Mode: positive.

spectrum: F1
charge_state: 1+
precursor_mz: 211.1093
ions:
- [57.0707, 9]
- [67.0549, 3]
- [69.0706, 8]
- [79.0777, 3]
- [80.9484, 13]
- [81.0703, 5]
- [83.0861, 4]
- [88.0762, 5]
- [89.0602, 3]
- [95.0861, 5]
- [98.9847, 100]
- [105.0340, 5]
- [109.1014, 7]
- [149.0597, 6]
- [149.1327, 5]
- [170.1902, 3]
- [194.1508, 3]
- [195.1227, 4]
C8H20O4P+; most likely C8H19O4P as [M+H]+. No structure assigned. It comes off at 317 s.
Structure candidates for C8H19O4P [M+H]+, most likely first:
- Di-n-butyl phosphate, CCCCOP(=O)(O)OCCCC: 29%
- 2-Ethylhexyl dihydrogen phosphate, CCCCC(CC)COP(=O)(O)O: 4%
- Octyl dihydrogen phosphate, CCCCCCCCOP(=O)(O)O: 3%
- none of these: 64%
Annotated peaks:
- m/z 57.0707 C4H9+
- m/z 69.0706 C5H9+
- m/z 81.0703 C6H9+
- m/z 83.0861 C6H11+
- m/z 95.0861 C7H11+
- m/z 98.9847 H4O4P+
- m/z 109.1014 C8H13+

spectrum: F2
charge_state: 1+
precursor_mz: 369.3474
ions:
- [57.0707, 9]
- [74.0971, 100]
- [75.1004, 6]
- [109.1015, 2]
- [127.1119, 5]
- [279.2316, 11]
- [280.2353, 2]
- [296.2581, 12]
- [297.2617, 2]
Ion formula C22H45N2O2+; adduct and structure open. It comes off at 319 s.
Annotated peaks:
- m/z 57.0707 C4H9+
- m/z 74.0971 C4H12N+
- m/z 127.1119 C8H15O+
- m/z 296.2581 C18H34NO2+ (loss of C4H11N)

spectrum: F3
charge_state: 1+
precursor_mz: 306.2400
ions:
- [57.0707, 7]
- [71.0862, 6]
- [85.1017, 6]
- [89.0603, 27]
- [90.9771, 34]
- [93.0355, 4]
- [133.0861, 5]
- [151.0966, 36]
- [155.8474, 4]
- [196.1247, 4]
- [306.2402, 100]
Ion formula C17H33NNaO2+; adduct and structure open. This ion alone may not settle the call. It comes off at 321 s.
Annotated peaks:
- m/z 57.0707 C4H9+
- m/z 71.0862 C5H11+
- m/z 85.1017 C6H13+
- m/z 306.2402 C17H33NNaO2+ precursor

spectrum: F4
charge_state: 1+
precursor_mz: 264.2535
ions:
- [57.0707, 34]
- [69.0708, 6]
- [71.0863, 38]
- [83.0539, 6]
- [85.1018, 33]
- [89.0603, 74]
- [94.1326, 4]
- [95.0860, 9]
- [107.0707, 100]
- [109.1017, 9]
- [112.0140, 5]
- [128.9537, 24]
C14H34NO3+; most likely C14H30O3 as [M+NH4]+. No structure assigned. It comes off at 323 s.
Structure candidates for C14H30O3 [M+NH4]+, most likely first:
- 2-(2-decoxyethoxy)ethanol, CCCCCCCCCCOCCOCCO: 24%
- 2-[2-(8-methylnonoxy)ethoxy]ethanol, CC(C)CCCCCCCOCCOCCO: 8%
- 2-[2-(7-methylnonoxy)ethoxy]ethanol, CCC(C)CCCCCCOCCOCCO: 4%
- none of these: 64%
Annotated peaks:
- m/z 57.0707 C4H9+
- m/z 69.0708 C5H9+
- m/z 71.0863 C5H11+
- m/z 85.1018 C6H13+
- m/z 95.0860 C7H11+
- m/z 107.0707 C4H11O3+
- m/z 109.1017 C8H13+

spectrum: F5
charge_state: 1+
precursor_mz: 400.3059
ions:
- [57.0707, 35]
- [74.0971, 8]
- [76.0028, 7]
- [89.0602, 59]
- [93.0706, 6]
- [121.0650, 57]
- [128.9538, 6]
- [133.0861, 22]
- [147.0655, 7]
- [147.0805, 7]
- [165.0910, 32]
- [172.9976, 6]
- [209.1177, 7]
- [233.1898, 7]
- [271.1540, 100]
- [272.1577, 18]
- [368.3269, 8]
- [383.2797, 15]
Ion formula C22H42NO5+; adduct and structure open. It comes off at 332 s.
Annotated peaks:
- m/z 57.0707 C4H9+
- m/z 93.0706 C7H9+
- m/z 121.0650 C8H9O+
- m/z 147.0655 C6H11O4+
- m/z 147.0805 C10H11O+
- m/z 165.0910 C10H13O2+
- m/z 209.1177 C12H17O3+
- m/z 271.1540 C14H23O5+
- m/z 383.2797 C22H39O5+ (loss of NH3)

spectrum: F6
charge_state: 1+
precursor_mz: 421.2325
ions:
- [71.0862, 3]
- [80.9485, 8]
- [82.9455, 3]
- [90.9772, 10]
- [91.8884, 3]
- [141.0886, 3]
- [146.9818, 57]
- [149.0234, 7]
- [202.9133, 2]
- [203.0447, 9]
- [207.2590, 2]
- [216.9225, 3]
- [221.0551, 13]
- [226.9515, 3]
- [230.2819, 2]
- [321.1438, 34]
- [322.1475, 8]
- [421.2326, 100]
C18H39NaO7P+; most likely C18H39O7P as [M+Na]+. No structure assigned. Class: Organic phosphoric acids and derivatives. It comes off at 335 s.
Structure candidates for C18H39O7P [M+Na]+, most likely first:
- Tri(butoxyethyl)phosphate, CCCCOCCOP(=O)(OCCOCCCC)OCCOCCCC: 16%
- none of these: 84%
Annotated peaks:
- m/z 71.0862 C5H11+
- m/z 141.0886 C6H14NaO2+
- m/z 146.9818 C2H5NaO4P+
- m/z 203.0447 C6H13NaO4P+
- m/z 221.0551 C6H15NaO5P+
- m/z 321.1438 C12H27NaO6P+
- m/z 421.2326 C18H39NaO7P+ precursor

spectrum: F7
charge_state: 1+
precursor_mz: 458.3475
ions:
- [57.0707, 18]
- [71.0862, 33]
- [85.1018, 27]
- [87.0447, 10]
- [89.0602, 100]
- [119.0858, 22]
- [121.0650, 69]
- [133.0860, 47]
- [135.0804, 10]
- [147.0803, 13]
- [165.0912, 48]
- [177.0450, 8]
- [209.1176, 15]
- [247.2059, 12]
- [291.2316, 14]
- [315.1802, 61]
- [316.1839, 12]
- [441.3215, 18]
Ion formula C25H48NO6+; adduct and structure open. It comes off at 352 s.
Annotated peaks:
- m/z 57.0707 C4H9+
- m/z 71.0862 C5H11+
- m/z 85.1018 C6H13+
- m/z 87.0447 C4H7O2+
- m/z 119.0858 C9H11+
- m/z 121.0650 C8H9O+
- m/z 135.0804 C9H11O+
- m/z 147.0803 C10H11O+
- m/z 165.0912 C10H13O2+
- m/z 209.1176 C12H17O3+
- m/z 247.2059 C17H27O+
- m/z 315.1802 C16H27O6+
- m/z 441.3215 C25H45O6+ (loss of NH3)

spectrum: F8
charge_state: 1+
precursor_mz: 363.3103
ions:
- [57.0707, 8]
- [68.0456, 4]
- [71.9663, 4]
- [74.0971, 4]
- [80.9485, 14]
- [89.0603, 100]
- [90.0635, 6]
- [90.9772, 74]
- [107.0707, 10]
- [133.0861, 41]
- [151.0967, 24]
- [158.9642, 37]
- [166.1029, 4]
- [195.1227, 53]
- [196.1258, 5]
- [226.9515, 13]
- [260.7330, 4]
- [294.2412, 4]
C20H43O5+; most likely C20H42O5 as [M+H]+. No structure assigned. It comes off at 359 s.
Structure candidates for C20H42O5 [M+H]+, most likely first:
- 3,6,9,12-Tetraoxatetracosan-1-ol, CCCCCCCCCCCCOCCOCCOCCOCCO: 30%
- 2-[2-[2-[2-(3-methylundecoxy)ethoxy]ethoxy]ethoxy]ethanol, CCCCCCCCC(C)CCOCCOCCOCCOCCO: 3%
- 2-[2-[2-(2-dodecan-2-yloxyethoxy)ethoxy]ethoxy]ethanol, CCCCCCCCCCC(C)OCCOCCOCCOCCO: 3%
- none of these: 64%
Annotated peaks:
- m/z 57.0707 C4H9+
- m/z 107.0707 C4H11O3+
- m/z 151.0967 C6H15O4+
- m/z 195.1227 C8H19O5+

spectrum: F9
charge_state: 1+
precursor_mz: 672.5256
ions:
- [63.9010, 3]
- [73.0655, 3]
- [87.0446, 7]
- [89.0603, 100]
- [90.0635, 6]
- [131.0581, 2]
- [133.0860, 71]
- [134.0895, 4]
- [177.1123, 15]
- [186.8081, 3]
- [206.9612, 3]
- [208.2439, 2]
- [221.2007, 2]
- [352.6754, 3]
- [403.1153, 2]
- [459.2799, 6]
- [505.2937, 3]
C34H74NO11+; most likely C34H70O11 as [M+NH4]+. No structure assigned. It comes off at 387 s.
Structure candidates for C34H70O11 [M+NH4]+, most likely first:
- CCCCCCCCCCCCCCOCCOCCOCCOCCOCCOCCOCCOCCOCCOCCO: 28%
- CCCCCCCCCCCCC(C)OCCOCCOCCOCCOCCOCCOCCOCCOCCOCCO (in silico): 5%
- none of these: 67%
Annotated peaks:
- m/z 87.0446 C4H7O2+
- m/z 89.0603 C4H9O2+
- m/z 133.0860 C6H13O3+
- m/z 177.1123 C8H17O4+
- m/z 459.2799 C20H43O11+

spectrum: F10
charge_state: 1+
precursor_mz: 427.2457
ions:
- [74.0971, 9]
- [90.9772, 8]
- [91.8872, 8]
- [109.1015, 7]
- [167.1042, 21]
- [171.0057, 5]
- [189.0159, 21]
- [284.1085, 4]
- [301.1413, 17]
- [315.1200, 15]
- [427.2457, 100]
C24H36NaO5+; most likely C24H36O5 as [M+Na]+. No structure assigned. Class: Benzene and substituted derivatives. It comes off at 390 s.
Structure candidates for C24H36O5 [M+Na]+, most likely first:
- CCCCC(CC)COC(=O)c1ccccc1C(=O)OCC(CC)CCC(C)=O (in silico): 8%
- 2-O-octanoyl 1-O-octyl benzene-1,2-dicarboxylate, CCCCCCCCOC(=O)c1ccccc1C(=O)OC(=O)CCCCCCC: 5%
- none of these: 87%
Annotated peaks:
- m/z 109.1015 C8H13+
- m/z 167.1042 C8H16NaO2+
- m/z 189.0159 C8H6NaO4+
- m/z 301.1413 C16H22NaO4+
- m/z 315.1200 C16H20NaO5+
- m/z 427.2457 C24H36NaO5+ precursor

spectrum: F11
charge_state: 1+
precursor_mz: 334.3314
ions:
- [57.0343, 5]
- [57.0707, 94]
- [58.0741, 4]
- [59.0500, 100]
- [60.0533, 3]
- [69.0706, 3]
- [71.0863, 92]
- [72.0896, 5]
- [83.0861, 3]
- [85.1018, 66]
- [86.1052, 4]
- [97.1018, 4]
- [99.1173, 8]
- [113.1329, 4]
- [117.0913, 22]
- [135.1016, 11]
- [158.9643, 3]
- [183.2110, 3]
C19H44NO3+; most likely C19H40O3 as [M+NH4]+. No structure assigned. It comes off at 424 s.
Annotated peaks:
- m/z 57.0343 C3H5O+
- m/z 57.0707 C4H9+
- m/z 59.0500 C3H7O+
- m/z 71.0863 C5H11+
- m/z 85.1018 C6H13+
- m/z 97.1018 C7H13+
- m/z 99.1173 C7H15+
- m/z 113.1329 C8H17+
- m/z 117.0913 C6H13O2+
- m/z 135.1016 C6H15O3+

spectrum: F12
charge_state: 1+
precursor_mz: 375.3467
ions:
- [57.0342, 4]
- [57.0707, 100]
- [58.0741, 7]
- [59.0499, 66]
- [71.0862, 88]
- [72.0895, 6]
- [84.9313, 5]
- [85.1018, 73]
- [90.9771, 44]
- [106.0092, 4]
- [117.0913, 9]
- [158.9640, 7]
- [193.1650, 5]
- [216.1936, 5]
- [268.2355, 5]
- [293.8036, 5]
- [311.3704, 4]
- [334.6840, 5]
C22H47O4+; most likely C22H46O4 as [M+H]+. No structure assigned. It comes off at 437 s.
Structure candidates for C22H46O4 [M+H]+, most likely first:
- 2-[2-[2-(11-methyldodecoxy)propoxy]propoxy]propan-1-ol, CC(C)CCCCCCCCCCOC(C)COC(C)COC(C)CO: 9%
- CCCCCCCCCCCCCOCC(C)OCC(C)OCC(C)O (in silico): 7%
- none of these: 84%
Annotated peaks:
- m/z 57.0342 C3H5O+
- m/z 57.0707 C4H9+
- m/z 59.0499 C3H7O+
- m/z 71.0862 C5H11+
- m/z 85.1018 C6H13+
- m/z 117.0913 C6H13O2+

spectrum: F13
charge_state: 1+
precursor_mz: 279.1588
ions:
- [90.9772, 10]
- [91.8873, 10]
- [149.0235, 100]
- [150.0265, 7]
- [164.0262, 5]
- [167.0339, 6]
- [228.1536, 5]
C16H23O4+; most likely C16H22O4 as [M+H]+. No structure assigned. It comes off at 448 s.
Structure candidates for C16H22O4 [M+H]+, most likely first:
- Diisobutyl phthalate, CC(C)COC(=O)c1ccccc1C(=O)OCC(C)C: 30%
- Dibutyl phthalate, CCCCOC(=O)c1ccccc1C(=O)OCCCC: 5%
- Octyl hydrogen phthalate, CCCCCCCCOC(=O)c1ccccc1C(=O)O: 3%
- none of these: 62%
Annotated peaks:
- m/z 149.0235 C8H5O3+
- m/z 167.0339 C8H7O4+

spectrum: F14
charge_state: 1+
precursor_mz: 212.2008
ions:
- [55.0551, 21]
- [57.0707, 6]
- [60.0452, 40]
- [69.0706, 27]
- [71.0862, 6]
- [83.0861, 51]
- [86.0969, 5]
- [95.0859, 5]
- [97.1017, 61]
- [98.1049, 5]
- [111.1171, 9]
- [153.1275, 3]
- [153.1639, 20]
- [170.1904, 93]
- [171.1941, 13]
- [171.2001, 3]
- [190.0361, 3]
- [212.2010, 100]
Ion formula C13H26NO+; adduct and structure open. It comes off at 492 s.
Annotated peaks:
- m/z 55.0551 C4H7+
- m/z 57.0707 C4H9+
- m/z 60.0452 C2H6NO+
- m/z 69.0706 C5H9+
- m/z 71.0862 C5H11+
- m/z 83.0861 C6H11+
- m/z 86.0969 C5H12N+
- m/z 95.0859 C7H11+
- m/z 97.1017 C7H13+
- m/z 111.1171 C8H15+
- m/z 153.1639 C11H21+ (loss of C2H5NO)
- m/z 170.1904 C11H24N+ (loss of C2H2O)
- m/z 212.2010 C13H26NO+ precursor

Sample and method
MS platform: Q Exactive
Study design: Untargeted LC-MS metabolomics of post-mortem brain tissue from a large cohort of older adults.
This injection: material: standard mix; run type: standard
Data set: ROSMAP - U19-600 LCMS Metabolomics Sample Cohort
Tags: brain
